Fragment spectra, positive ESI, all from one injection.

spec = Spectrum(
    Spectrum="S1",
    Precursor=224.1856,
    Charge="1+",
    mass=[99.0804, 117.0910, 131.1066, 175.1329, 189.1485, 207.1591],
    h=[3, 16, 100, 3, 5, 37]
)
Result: Likely formula C10H22O4 ([M+NH4]+, ion C10H26NO4+). Class: Organooxygen compounds. Estimated probability 0.99. Eluted at 278 s.
Structure candidates for C10H22O4 [M+NH4]+, most likely first: 0.08 COCC(C)OCC(C)OCC(C)O; 0.07 3-[3-(3-methoxypropoxy)propoxy]propan-1-ol, COCCCOCCCOCCCO; 0.07 1-[1-(2-methoxypropoxy)propan-2-yloxy]propan-2-ol, COC(C)COCC(C)OCC(C)O; 0.03 1-[2-(2-methoxypropoxy)propoxy]propan-2-ol, COC(C)COC(C)COCC(C)O; 0.75 none of these
Annotated peaks: m/z 207.1591 C10H23O4+ loss of NH3; m/z 189.1485 C10H21O3+ loss of H2O + NH3; m/z 131.1066 C7H15O2+ loss of C3H11NO2; m/z 117.0910 C6H13O2+ loss of C4H13NO2

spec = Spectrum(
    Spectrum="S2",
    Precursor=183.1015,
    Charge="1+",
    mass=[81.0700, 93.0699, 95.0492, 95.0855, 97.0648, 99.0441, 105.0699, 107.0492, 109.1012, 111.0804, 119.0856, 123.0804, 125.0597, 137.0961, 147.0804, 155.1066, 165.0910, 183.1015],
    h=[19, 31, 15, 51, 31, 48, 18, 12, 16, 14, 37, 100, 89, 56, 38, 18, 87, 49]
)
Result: Composition C10H15O3+; not identified further. Estimated probability 1.00. Eluted at 272 s.
Annotated peaks: m/z 183.1015 C10H15O3+ precursor; m/z 165.0910 C10H13O2+ loss of H2O; m/z 155.1066 C9H15O2+ loss of CO; m/z 147.0804 C10H11O+ loss of 2 H2O; m/z 137.0961 C9H13O+ loss of CH2O2; m/z 125.0597 C7H9O2+ loss of C3H6O; m/z 119.0856 C9H11+ loss of CH2O2 + H2O; m/z 111.0804 C7H11O+ loss of C3H4O2; m/z 109.1012 C8H13+ loss of C2H2O3; m/z 107.0492 C7H7O+ loss of C3H8O2; m/z 105.0699 C8H9+ loss of C2H6O3; m/z 99.0441 C5H7O2+ loss of C5H8O; m/z 97.0648 C6H9O+ loss of C4H6O2; m/z 95.0855 C7H11+ loss of C3H4O3; m/z 95.0492 C6H7O+ loss of C4H8O2; m/z 93.0699 C7H9+ loss of C3H6O3; m/z 81.0700 C6H9+ loss of C4H6O3

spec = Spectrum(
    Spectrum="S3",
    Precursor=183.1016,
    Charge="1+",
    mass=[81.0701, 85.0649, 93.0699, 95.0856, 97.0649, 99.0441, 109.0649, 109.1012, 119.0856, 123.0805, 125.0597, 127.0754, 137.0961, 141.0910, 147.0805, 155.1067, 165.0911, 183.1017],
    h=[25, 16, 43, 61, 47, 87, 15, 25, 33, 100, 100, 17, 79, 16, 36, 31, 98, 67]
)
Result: Composition C10H15O3+; not identified further. Estimated probability 1.00. Eluted at 284 s.
Annotated peaks: m/z 183.1017 C10H15O3+ precursor; m/z 165.0911 C10H13O2+ loss of H2O; m/z 155.1067 C9H15O2+ loss of CO; m/z 147.0805 C10H11O+ loss of 2 H2O; m/z 141.0910 C8H13O2+ loss of C2H2O; m/z 137.0961 C9H13O+ loss of CH2O2; m/z 127.0754 C7H11O2+ loss of C3H4O; m/z 125.0597 C7H9O2+ loss of C3H6O; m/z 119.0856 C9H11+ loss of CH2O2 + H2O; m/z 109.1012 C8H13+ loss of C2H2O3; m/z 109.0649 C7H9O+ loss of C3H6O2; m/z 99.0441 C5H7O2+ loss of C5H8O; m/z 97.0649 C6H9O+ loss of C4H6O2; m/z 95.0856 C7H11+ loss of C3H4O3; m/z 93.0699 C7H9+ loss of C3H6O3; m/z 85.0649 C5H9O+ loss of C5H6O2; m/z 81.0701 C6H9+ loss of C4H6O3

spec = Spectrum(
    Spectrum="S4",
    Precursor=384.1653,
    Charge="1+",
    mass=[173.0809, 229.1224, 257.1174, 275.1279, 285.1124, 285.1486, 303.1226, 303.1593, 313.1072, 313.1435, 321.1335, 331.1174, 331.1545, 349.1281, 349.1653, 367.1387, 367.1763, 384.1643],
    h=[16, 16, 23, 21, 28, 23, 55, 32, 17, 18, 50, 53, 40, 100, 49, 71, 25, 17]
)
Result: Composition C18H26NO8+; not identified further. Estimated probability 1.00. Eluted at 270 s.
Annotated peaks: m/z 384.1643 C18H26NO8+ precursor; m/z 367.1387 C18H23O8+ loss of NH3; m/z 349.1281 C18H21O7+ loss of H2O + NH3; m/z 331.1174 C18H19O6+ loss of 2 H2O + NH3; m/z 321.1335 C17H21O6+ loss of CH5NO2; m/z 313.1072 C18H17O5+ loss of H9NO3; m/z 303.1226 C17H19O5+ loss of CH7NO3; m/z 285.1124 C17H17O4+ loss of CH9NO4; m/z 275.1279 C16H19O4+ loss of C2H7NO4; m/z 257.1174 C16H17O3+ loss of C2H9NO5; m/z 229.1224 C15H17O2+ loss of C3H9NO6; m/z 173.0809 C8H13O4+

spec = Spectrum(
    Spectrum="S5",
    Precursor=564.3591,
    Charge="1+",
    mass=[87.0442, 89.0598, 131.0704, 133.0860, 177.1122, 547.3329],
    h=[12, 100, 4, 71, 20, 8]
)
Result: [M+NH4]+, C24H50O13, OCCOCCOCCOCCOCCOCCOCCOCCOCCOCCOCCOCCO, dodecaethylene glycol [level 2] Stereochemistry is not determined. Eluted at 271 s.
Annotated peaks: m/z 547.3329 C24H51O13+ loss of NH3; m/z 177.1122 C8H17O4+ from *CCOCCOCCOCCO; m/z 133.0860 C6H13O3+ from *CCOCCOCCO; m/z 131.0704 C6H11O3+; m/z 89.0598 C4H9O2+ from *CCOCCO; m/z 87.0442 C4H7O2+

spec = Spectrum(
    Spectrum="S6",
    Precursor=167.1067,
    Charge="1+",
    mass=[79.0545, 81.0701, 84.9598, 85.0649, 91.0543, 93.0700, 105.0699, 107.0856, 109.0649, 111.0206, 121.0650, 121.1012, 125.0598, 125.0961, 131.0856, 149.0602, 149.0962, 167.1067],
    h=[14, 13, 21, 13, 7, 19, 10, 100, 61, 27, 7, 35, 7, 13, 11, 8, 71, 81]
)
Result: Composition C10H15O2+; not identified further. May be an in-source fragment. Estimated probability 1.00. Eluted at 285 s.
Annotated peaks: m/z 167.1067 C10H15O2+ precursor; m/z 149.0962 C10H13O+ loss of H2O; m/z 131.0856 C10H11+ loss of 2 H2O; m/z 125.0961 C8H13O+ loss of C2H2O; m/z 125.0598 C7H9O2+ loss of C3H6; m/z 121.0650 C8H9O+ loss of C2H6O; m/z 109.0649 C7H9O+ loss of C3H6O; m/z 107.0856 C8H11+ loss of C2H4O2; m/z 105.0699 C8H9+ loss of C2H6O2; m/z 93.0700 C7H9+ loss of C3H6O2; m/z 91.0543 C7H7+ loss of C3H8O2; m/z 85.0649 C5H9O+ loss of C5H6O; m/z 81.0701 C6H9+ loss of C4H6O2; m/z 79.0545 C6H7+ loss of C4H8O2

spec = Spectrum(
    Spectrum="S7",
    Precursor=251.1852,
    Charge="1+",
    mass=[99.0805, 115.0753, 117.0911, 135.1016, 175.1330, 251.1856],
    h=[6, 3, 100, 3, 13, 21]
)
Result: Composition C12H27O5+; not identified further. Estimated probability 1.00. Eluted at 280 s.
Annotated peaks: m/z 251.1856 C12H27O5+ precursor; m/z 175.1330 C9H19O3+ loss of C3H8O2; m/z 117.0911 C6H13O2+ loss of C6H14O3; m/z 99.0805 C6H11O+ loss of C6H16O4

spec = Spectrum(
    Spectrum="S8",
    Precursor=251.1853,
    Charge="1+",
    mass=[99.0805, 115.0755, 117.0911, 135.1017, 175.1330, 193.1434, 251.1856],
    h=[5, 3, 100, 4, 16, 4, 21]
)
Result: Composition C12H27O5+; not identified further. Estimated probability 1.00. Eluted at 274 s.
Annotated peaks: m/z 251.1856 C12H27O5+ precursor; m/z 175.1330 C9H19O3+ loss of C3H8O2; m/z 117.0911 C6H13O2+ loss of C6H14O3; m/z 99.0805 C6H11O+ loss of C6H16O4

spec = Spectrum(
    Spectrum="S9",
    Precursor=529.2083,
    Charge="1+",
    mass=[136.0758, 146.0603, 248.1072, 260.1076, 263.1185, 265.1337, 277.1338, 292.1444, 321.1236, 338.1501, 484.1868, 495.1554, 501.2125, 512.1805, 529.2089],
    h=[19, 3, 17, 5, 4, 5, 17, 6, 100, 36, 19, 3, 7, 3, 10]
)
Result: Likely formula C29H28N4O6 ([M+H]+, ion C29H29N4O6+). Class: Carboxylic acids and derivatives. Estimated probability 0.98. Eluted at 287 s.
Structure candidates for C29H28N4O6 [M+H]+, most likely first: 0.07 NC1Cc2ccc(O)c(c2)-c2ccc3[nH]cc(c3c2)CC(C(=O)O)NC(=O)C(Cc2ccc(O)cc2)NC1=O (in silico); 0.05 NC1Cc2ccc(O)c(c2)-n2cc(c3ccccc32)CC(C(=O)O)NC(=O)C(Cc2ccc(O)cc2)NC1=O; 0.88 none of these
Annotated peaks: m/z 529.2089 C29H29N4O6+ precursor; m/z 501.2125 C28H29N4O5+ loss of CO; m/z 484.1868 C28H26N3O5+ loss of CH3NO; m/z 338.1501 C19H20N3O3+ loss of C10H9NO3; m/z 321.1236 C19H17N2O3+; m/z 292.1444 C18H18N3O+; m/z 277.1338 C18H17N2O+; m/z 265.1337 C17H17N2O+; m/z 260.1076 C18H14NO+; m/z 248.1072 C17H14NO+; m/z 136.0758 C8H10NO+

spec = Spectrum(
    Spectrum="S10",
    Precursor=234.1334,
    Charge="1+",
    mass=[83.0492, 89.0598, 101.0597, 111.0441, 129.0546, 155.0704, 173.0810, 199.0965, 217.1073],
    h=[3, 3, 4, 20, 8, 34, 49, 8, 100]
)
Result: Composition C10H20NO5+; not identified further. Estimated probability 1.00. Eluted at 279 s.
Annotated peaks: m/z 217.1073 C10H17O5+ loss of NH3; m/z 199.0965 C10H15O4+ loss of H2O + NH3; m/z 173.0810 C8H13O4+ loss of C2H7NO; m/z 155.0704 C8H11O3+ loss of C2H9NO2; m/z 129.0546 C6H9O3+ loss of C4H11NO2; m/z 111.0441 C6H7O2+ loss of C4H13NO3

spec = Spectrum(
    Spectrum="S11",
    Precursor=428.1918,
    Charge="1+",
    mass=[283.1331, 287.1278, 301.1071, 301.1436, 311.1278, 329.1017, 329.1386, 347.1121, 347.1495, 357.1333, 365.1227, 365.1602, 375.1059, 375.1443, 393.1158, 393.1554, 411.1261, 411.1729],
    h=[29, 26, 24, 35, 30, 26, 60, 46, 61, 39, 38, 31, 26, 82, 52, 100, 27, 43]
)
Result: Likely formula C20H26O9 ([M+NH4]+, ion C20H30NO9+). Estimated probability 0.98. Eluted at 271 s.
Annotated peaks: m/z 393.1554 C20H25O8+ loss of H2O + NH3; m/z 375.1443 C20H23O7+ loss of 2 H2O + NH3; m/z 365.1602 C19H25O7+ loss of CH5NO2; m/z 365.1227 C18H21O8+ loss of C2H9NO; m/z 357.1333 C20H21O6+ loss of H9NO3; m/z 347.1495 C19H23O6+ loss of CH7NO3; m/z 347.1121 C18H19O7+ loss of C2H11NO2; m/z 329.1386 C19H21O5+ loss of CH9NO4; m/z 329.1017 C18H17O6+ loss of C2H13NO3; m/z 311.1278 C19H19O4+ loss of CH11NO5; m/z 301.1436 C18H21O4+ loss of C2H9NO5; m/z 301.1071 C17H17O5+ loss of C3H13NO4; m/z 287.1278 C17H19O4+ loss of C3H11NO5; m/z 283.1331 C18H19O3+ loss of C2H11NO6

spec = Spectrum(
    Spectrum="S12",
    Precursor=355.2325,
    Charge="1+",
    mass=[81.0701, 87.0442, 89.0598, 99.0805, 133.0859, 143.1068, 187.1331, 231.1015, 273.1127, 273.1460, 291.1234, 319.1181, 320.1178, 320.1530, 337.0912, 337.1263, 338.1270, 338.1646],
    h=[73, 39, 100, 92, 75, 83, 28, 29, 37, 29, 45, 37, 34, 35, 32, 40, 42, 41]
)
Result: Likely formula C16H34O8 ([M+H]+, ion C16H35O8+). Estimated probability 0.93. Eluted at 274 s.
Annotated peaks: m/z 187.1331 C10H19O3+ loss of C6H16O5; m/z 143.1068 C8H15O2+; m/z 133.0859 C6H13O3+; m/z 99.0805 C6H11O+; m/z 89.0598 C4H9O2+; m/z 87.0442 C4H7O2+; m/z 81.0701 C6H9+

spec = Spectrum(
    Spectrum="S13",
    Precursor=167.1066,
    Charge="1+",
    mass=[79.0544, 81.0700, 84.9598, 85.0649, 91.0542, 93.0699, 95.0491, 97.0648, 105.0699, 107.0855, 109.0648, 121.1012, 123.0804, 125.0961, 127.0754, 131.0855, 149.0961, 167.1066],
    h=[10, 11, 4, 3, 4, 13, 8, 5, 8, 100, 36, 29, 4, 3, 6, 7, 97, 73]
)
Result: Composition C10H15O2+; not identified further. May be an in-source fragment. Estimated probability 1.00. Eluted at 273 s.
Annotated peaks: m/z 167.1066 C10H15O2+ precursor; m/z 149.0961 C10H13O+ loss of H2O; m/z 131.0855 C10H11+ loss of 2 H2O; m/z 127.0754 C7H11O2+ loss of C3H4; m/z 109.0648 C7H9O+ loss of C3H6O; m/z 107.0855 C8H11+ loss of C2H4O2; m/z 105.0699 C8H9+ loss of C2H6O2; m/z 97.0648 C6H9O+ loss of C4H6O; m/z 95.0491 C6H7O+ loss of C4H8O; m/z 93.0699 C7H9+ loss of C3H6O2; m/z 81.0700 C6H9+ loss of C4H6O2; m/z 79.0544 C6H7+ loss of C4H8O2

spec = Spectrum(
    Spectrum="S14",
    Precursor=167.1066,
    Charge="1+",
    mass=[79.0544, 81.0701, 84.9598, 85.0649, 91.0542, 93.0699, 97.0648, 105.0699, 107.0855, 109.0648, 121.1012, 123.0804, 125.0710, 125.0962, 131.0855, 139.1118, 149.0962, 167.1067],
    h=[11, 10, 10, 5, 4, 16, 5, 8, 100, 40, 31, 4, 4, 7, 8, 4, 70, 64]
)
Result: Composition C10H15O2+; not identified further. May be an in-source fragment. Estimated probability 1.00. Eluted at 279 s.
Annotated peaks: m/z 167.1067 C10H15O2+ precursor; m/z 149.0962 C10H13O+ loss of H2O; m/z 131.0855 C10H11+ loss of 2 H2O; m/z 125.0962 C8H13O+ loss of C2H2O; m/z 109.0648 C7H9O+ loss of C3H6O; m/z 107.0855 C8H11+ loss of C2H4O2; m/z 105.0699 C8H9+ loss of C2H6O2; m/z 97.0648 C6H9O+ loss of C4H6O; m/z 93.0699 C7H9+ loss of C3H6O2; m/z 91.0542 C7H7+ loss of C3H8O2; m/z 85.0649 C5H9O+ loss of C5H6O; m/z 81.0701 C6H9+ loss of C4H6O2; m/z 79.0544 C6H7+ loss of C4H8O2

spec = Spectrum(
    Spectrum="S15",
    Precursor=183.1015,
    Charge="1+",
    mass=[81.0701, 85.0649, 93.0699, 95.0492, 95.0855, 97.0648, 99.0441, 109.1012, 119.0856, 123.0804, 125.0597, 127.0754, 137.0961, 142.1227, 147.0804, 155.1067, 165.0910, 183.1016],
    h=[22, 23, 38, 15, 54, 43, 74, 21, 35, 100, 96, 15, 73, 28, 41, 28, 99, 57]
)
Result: Composition C10H15O3+; not identified further. Estimated probability 1.00. Eluted at 278 s.
Annotated peaks: m/z 183.1016 C10H15O3+ precursor; m/z 165.0910 C10H13O2+ loss of H2O; m/z 155.1067 C9H15O2+ loss of CO; m/z 147.0804 C10H11O+ loss of 2 H2O; m/z 137.0961 C9H13O+ loss of CH2O2; m/z 127.0754 C7H11O2+ loss of C3H4O; m/z 125.0597 C7H9O2+ loss of C3H6O; m/z 119.0856 C9H11+ loss of CH2O2 + H2O; m/z 109.1012 C8H13+ loss of C2H2O3; m/z 99.0441 C5H7O2+ loss of C5H8O; m/z 97.0648 C6H9O+ loss of C4H6O2; m/z 95.0855 C7H11+ loss of C3H4O3; m/z 95.0492 C6H7O+ loss of C4H8O2; m/z 93.0699 C7H9+ loss of C3H6O3; m/z 85.0649 C5H9O+ loss of C5H6O2; m/z 81.0701 C6H9+ loss of C4H6O3

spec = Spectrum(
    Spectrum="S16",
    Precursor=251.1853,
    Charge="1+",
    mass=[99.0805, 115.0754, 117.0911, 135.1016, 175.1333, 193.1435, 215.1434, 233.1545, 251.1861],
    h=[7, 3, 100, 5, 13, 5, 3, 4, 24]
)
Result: Composition C12H27O5+; not identified further. Class: Organooxygen compounds. Estimated probability 1.00. Eluted at 286 s.
Annotated peaks: m/z 251.1861 C12H27O5+ precursor; m/z 193.1435 C9H21O4+ loss of C3H6O; m/z 175.1333 C9H19O3+ loss of C3H8O2; m/z 135.1016 C6H15O3+ loss of C6H12O2; m/z 117.0911 C6H13O2+ loss of C6H14O3; m/z 99.0805 C6H11O+ loss of C6H16O4

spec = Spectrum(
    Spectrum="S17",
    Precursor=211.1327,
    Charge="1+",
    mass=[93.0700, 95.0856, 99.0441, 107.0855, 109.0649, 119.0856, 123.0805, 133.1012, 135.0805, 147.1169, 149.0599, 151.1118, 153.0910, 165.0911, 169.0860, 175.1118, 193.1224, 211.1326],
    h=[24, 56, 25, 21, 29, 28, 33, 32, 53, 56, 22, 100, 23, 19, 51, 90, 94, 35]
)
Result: Likely formula C12H18O3 ([M+H]+, ion C12H19O3+). Estimated probability 0.82. Eluted at 285 s.
Annotated peaks: m/z 211.1326 C12H19O3+ precursor; m/z 193.1224 C12H17O2+ loss of H2O; m/z 175.1118 C12H15O+ loss of 2 H2O; m/z 169.0860 C9H13O3+ loss of C3H6; m/z 165.0911 C10H13O2+ loss of C2H6O; m/z 153.0910 C9H13O2+ loss of C3H6O; m/z 151.1118 C10H15O+ loss of C2H4O2; m/z 149.0599 C9H9O2+ loss of C3H10O; m/z 147.1169 C11H15+ loss of CH2O2 + H2O; m/z 135.0805 C9H11O+ loss of C3H8O2; m/z 133.1012 C10H13+ loss of C2H6O3; m/z 119.0856 C9H11+ loss of C3H8O3; m/z 109.0649 C7H9O+ loss of C5H10O2; m/z 107.0855 C8H11+ loss of C4H8O3; m/z 99.0441 C5H7O2+ loss of C7H12O; m/z 95.0856 C7H11+ loss of C5H8O3; m/z 93.0700 C7H9+ loss of C5H10O3

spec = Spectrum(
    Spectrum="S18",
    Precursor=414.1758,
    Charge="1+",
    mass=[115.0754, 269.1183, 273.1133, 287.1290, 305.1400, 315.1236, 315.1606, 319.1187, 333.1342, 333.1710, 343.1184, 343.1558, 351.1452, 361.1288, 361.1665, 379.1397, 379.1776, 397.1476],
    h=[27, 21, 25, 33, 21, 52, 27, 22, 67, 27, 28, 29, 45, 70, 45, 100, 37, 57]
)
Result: Likely formula C19H24O9 ([M+NH4]+, ion C19H28NO9+). Estimated probability 0.97. Eluted at 281 s.
Annotated peaks: m/z 379.1397 C19H23O8+ loss of H2O + NH3; m/z 361.1288 C19H21O7+ loss of 2 H2O + NH3; m/z 343.1184 C19H19O6+ loss of H9NO3; m/z 333.1342 C18H21O6+ loss of CH7NO3; m/z 319.1187 C17H19O6+ loss of C2H9NO3; m/z 315.1236 C18H19O5+ loss of CH9NO4; m/z 269.1183 C17H17O3+ loss of C2H11NO6; m/z 115.0754 C6H11O2+

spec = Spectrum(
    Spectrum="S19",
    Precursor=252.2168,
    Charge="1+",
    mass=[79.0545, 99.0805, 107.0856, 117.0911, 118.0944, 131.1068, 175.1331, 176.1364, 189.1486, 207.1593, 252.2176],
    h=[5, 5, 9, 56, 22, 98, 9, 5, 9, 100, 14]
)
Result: Likely formula C12H26O4 ([M+NH4]+, ion C12H30NO4+). Class: Organooxygen compounds. Estimated probability 0.94. Eluted at 275 s.
Annotated peaks: m/z 252.2176 C12H30NO4+ precursor; m/z 207.1593 C10H23O4+ loss of C2H7N; m/z 189.1486 C10H21O3+ loss of C2H9NO; m/z 175.1331 C9H19O3+ loss of C3H11NO; m/z 131.1068 C7H15O2+ loss of C5H15NO2; m/z 117.0911 C6H13O2+ loss of C6H17NO2; m/z 107.0856 C8H11+ loss of C4H19NO4; m/z 99.0805 C6H11O+ loss of C6H19NO3; m/z 79.0545 C6H7+ loss of C6H23NO4

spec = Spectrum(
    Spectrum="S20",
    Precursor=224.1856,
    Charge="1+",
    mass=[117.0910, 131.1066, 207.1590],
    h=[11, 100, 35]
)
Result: Likely formula C10H22O4 ([M+NH4]+, ion C10H26NO4+). Estimated probability 0.99. Eluted at 284 s.
Structure candidates for C10H22O4 [M+NH4]+, most likely first: 0.08 COCC(C)OCC(C)OCC(C)O; 0.07 3-[3-(3-methoxypropoxy)propoxy]propan-1-ol, COCCCOCCCOCCCO; 0.07 1-[1-(2-methoxypropoxy)propan-2-yloxy]propan-2-ol, COC(C)COCC(C)OCC(C)O; 0.03 1-[2-(2-methoxypropoxy)propoxy]propan-2-ol, COC(C)COC(C)COCC(C)O; 0.75 none of these
Annotated peaks: m/z 207.1590 C10H23O4+ loss of NH3; m/z 131.1066 C7H15O2+ loss of C3H11NO2; m/z 117.0910 C6H13O2+ loss of C4H13NO2

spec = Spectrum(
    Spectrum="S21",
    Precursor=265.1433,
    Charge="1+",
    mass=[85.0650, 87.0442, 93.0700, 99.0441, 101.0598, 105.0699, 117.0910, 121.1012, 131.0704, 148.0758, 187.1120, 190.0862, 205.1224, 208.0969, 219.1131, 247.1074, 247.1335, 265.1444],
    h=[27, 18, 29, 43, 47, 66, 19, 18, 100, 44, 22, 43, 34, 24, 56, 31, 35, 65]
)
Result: Likely formula C15H20O4 ([M+H]+, ion C15H21O4+). Estimated probability 0.91. Eluted at 282 s.
Annotated peaks: m/z 265.1444 C15H21O4+ precursor; m/z 247.1335 C15H19O3+ loss of H2O; m/z 205.1224 C13H17O2+ loss of C2H4O2; m/z 187.1120 C13H15O+ loss of C2H6O3; m/z 131.0704 C6H11O3+ loss of C9H10O; m/z 117.0910 C6H13O2+ loss of C9H8O2; m/z 105.0699 C8H9+ loss of C7H12O4; m/z 101.0598 C5H9O2+ loss of C10H12O2; m/z 99.0441 C5H7O2+ loss of C10H14O2; m/z 93.0700 C7H9+ loss of C8H12O4; m/z 87.0442 C4H7O2+ loss of C11H14O2; m/z 85.0650 C5H9O+ loss of C10H12O3

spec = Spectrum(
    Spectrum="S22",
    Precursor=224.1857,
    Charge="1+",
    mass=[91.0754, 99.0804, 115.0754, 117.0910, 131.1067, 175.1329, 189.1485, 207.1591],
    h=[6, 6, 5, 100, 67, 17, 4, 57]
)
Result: Likely formula C10H22O4 ([M+NH4]+, ion C10H26NO4+). Estimated probability 0.98. Eluted at 272 s.
Structure candidates for C10H22O4 [M+NH4]+, most likely first: 0.08 COCC(C)OCC(C)OCC(C)O; 0.07 3-[3-(3-methoxypropoxy)propoxy]propan-1-ol, COCCCOCCCOCCCO; 0.07 1-[1-(2-methoxypropoxy)propan-2-yloxy]propan-2-ol, COC(C)COCC(C)OCC(C)O; 0.03 1-[2-(2-methoxypropoxy)propoxy]propan-2-ol, COC(C)COC(C)COCC(C)O; 0.75 none of these
Annotated peaks: m/z 207.1591 C10H23O4+ loss of NH3; m/z 189.1485 C10H21O3+ loss of H2O + NH3; m/z 175.1329 C9H19O3+ loss of CH7NO; m/z 131.1067 C7H15O2+ loss of C3H11NO2; m/z 117.0910 C6H13O2+ loss of C4H13NO2; m/z 115.0754 C6H11O2+ loss of C4H15NO2; m/z 99.0804 C6H11O+ loss of C4H15NO3; m/z 91.0754 C4H11O2+ loss of C6H15NO2

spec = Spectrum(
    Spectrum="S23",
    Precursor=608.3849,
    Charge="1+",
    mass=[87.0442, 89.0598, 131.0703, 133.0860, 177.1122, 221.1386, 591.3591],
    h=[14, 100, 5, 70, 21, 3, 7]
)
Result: C26H54O14, [M+NH4]+: HO-PEG13-OH or an isomer (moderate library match). OCCOCCOCCOCCOCCOCCOCCOCCOCCOCCOCCOCCOCCO. Eluted at 280 s.
Annotated peaks: m/z 221.1386 C10H21O5+; m/z 177.1122 C8H17O4+; m/z 133.0860 C6H13O3+; m/z 89.0598 C4H9O2+; m/z 87.0442 C4H7O2+

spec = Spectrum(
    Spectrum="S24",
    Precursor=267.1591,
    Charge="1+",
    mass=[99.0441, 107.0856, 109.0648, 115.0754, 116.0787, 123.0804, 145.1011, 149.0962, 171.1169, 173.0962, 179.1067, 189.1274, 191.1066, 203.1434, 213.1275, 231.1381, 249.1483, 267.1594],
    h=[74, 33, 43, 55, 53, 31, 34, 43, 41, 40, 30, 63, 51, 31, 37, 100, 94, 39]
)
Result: Composition C15H23O4+; not identified further. Estimated probability 1.00. Eluted at 270 s.
Annotated peaks: m/z 267.1594 C15H23O4+ precursor; m/z 249.1483 C15H21O3+ loss of H2O; m/z 231.1381 C15H19O2+ loss of 2 H2O; m/z 213.1275 C15H17O+ loss of 3 H2O; m/z 203.1434 C14H19O+ loss of CH2O2 + H2O; m/z 191.1066 C12H15O2+ loss of C3H8O2; m/z 189.1274 C13H17O+ loss of C2H6O3; m/z 179.1067 C11H15O2+ loss of C4H8O2; m/z 173.0962 C12H13O+ loss of C3H10O3; m/z 171.1169 C13H15+ loss of C2H8O4; m/z 149.0962 C10H13O+ loss of C5H10O3; m/z 145.1011 C11H13+ loss of C4H10O4; m/z 115.0754 C6H11O2+ loss of C9H12O2; m/z 109.0648 C7H9O+ loss of C8H14O3; m/z 107.0856 C8H11+ loss of C7H12O4; m/z 99.0441 C5H7O2+ loss of C10H16O2

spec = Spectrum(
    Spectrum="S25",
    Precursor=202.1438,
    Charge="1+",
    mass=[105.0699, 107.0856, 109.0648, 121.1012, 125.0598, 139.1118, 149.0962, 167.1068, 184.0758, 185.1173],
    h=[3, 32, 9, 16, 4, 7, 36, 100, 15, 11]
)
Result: Likely formula C10H16O3 ([M+NH4]+, ion C10H20NO3+). Estimated probability 0.99. Eluted at 278 s.
Structure candidates for C10H16O3 [M+NH4]+, most likely first: 0.17 CC(=O)CCCCC1CCC(=O)O1 (in silico); 0.03 CC(=O)CCC1CC(=O)OC1(C)C; 0.03 6,6-dimethyl-5-(2-oxopropyl)oxan-2-one, CC(=O)CC1CCC(=O)OC1(C)C; 0.77 none of these
Annotated peaks: m/z 185.1173 C10H17O3+ loss of NH3; m/z 167.1068 C10H15O2+ loss of H2O + NH3; m/z 149.0962 C10H13O+ loss of 2 H2O + NH3; m/z 139.1118 C9H15O+ loss of CH5NO2; m/z 109.0648 C7H9O+ loss of C3H11NO2; m/z 107.0856 C8H11+ loss of C2H9NO3

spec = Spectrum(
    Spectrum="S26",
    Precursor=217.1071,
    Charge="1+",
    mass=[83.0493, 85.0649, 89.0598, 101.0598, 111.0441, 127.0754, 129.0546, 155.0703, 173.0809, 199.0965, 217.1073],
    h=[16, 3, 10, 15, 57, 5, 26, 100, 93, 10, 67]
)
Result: Composition C10H17O5+; not identified further. Estimated probability 0.99. Eluted at 277 s.
Annotated peaks: m/z 217.1073 C10H17O5+ precursor; m/z 199.0965 C10H15O4+ loss of H2O; m/z 173.0809 C8H13O4+ loss of C2H4O; m/z 155.0703 C8H11O3+ loss of C2H6O2; m/z 129.0546 C6H9O3+ loss of C4H8O2; m/z 127.0754 C7H11O2+ loss of C3H6O3; m/z 111.0441 C6H7O2+ loss of C4H10O3; m/z 101.0598 C5H9O2+ loss of C5H8O3; m/z 89.0598 C4H9O2+ loss of C6H8O3; m/z 83.0493 C5H7O+ loss of C5H10O4

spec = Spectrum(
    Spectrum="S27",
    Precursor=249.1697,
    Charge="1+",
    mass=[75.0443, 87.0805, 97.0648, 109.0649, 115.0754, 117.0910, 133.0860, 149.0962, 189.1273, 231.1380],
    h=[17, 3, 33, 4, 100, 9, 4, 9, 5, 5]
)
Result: Likely formula C12H24O5 ([M+H]+, ion C12H25O5+). Estimated probability 0.99. Eluted at 270 s.
Annotated peaks: m/z 149.0962 C10H13O+ loss of C2H12O4; m/z 133.0860 C6H13O3+ loss of C6H12O2; m/z 117.0910 C6H13O2+ loss of C6H12O3; m/z 115.0754 C6H11O2+ loss of C6H14O3; m/z 109.0649 C7H9O+ loss of C5H16O4; m/z 97.0648 C6H9O+ loss of C6H16O4; m/z 75.0443 C3H7O2+ loss of C9H18O3

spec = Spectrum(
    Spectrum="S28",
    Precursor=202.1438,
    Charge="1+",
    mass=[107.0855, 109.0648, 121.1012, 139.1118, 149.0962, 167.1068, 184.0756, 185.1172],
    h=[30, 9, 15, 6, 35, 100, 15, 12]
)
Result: Likely formula C10H16O3 ([M+NH4]+, ion C10H20NO3+). Estimated probability 0.99. Eluted at 284 s.
Structure candidates for C10H16O3 [M+NH4]+, most likely first: 0.17 CC(=O)CCCCC1CCC(=O)O1 (in silico); 0.03 CC(=O)CCC1CC(=O)OC1(C)C; 0.03 6,6-dimethyl-5-(2-oxopropyl)oxan-2-one, CC(=O)CC1CCC(=O)OC1(C)C; 0.77 none of these
Annotated peaks: m/z 185.1172 C10H17O3+ loss of NH3; m/z 167.1068 C10H15O2+ loss of H2O + NH3; m/z 149.0962 C10H13O+ loss of 2 H2O + NH3; m/z 139.1118 C9H15O+ loss of CH5NO2; m/z 109.0648 C7H9O+ loss of C3H11NO2; m/z 107.0855 C8H11+ loss of C2H9NO3

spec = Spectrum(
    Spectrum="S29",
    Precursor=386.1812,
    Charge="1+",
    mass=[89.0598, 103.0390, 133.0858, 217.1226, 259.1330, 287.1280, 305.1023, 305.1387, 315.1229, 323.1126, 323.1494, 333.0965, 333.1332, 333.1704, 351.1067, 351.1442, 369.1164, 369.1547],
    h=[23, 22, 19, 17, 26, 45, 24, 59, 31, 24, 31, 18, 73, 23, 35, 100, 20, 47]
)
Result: Likely formula C18H24O8 ([M+NH4]+, ion C18H28NO8+). Estimated probability 0.98. Eluted at 270 s.
Annotated peaks: m/z 369.1547 C18H25O8+ loss of NH3; m/z 351.1442 C18H23O7+ loss of H2O + NH3; m/z 333.1332 C18H21O6+ loss of 2 H2O + NH3; m/z 323.1494 C17H23O6+ loss of CH5NO2; m/z 323.1126 C16H19O7+ loss of C2H9NO; m/z 315.1229 C18H19O5+ loss of H9NO3; m/z 305.1387 C17H21O5+ loss of CH7NO3; m/z 305.1023 C16H17O6+ loss of C2H11NO2; m/z 287.1280 C17H19O4+ loss of CH9NO4; m/z 259.1330 C16H19O3+ loss of C2H9NO5; m/z 217.1226 C14H17O2+ loss of C4H11NO6; m/z 133.0858 C6H13O3+; m/z 103.0390 C4H7O3+; m/z 89.0598 C4H9O2+

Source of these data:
Source given for the study: environmental samples
MS platform: Q Exactive
Study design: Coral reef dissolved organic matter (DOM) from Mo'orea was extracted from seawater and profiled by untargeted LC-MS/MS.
Method: Q Exactive LC-MS/MS, PPL extract
Setting: coral reef, Mo'orea
Material: seawater DOM (PPL extract)
Project: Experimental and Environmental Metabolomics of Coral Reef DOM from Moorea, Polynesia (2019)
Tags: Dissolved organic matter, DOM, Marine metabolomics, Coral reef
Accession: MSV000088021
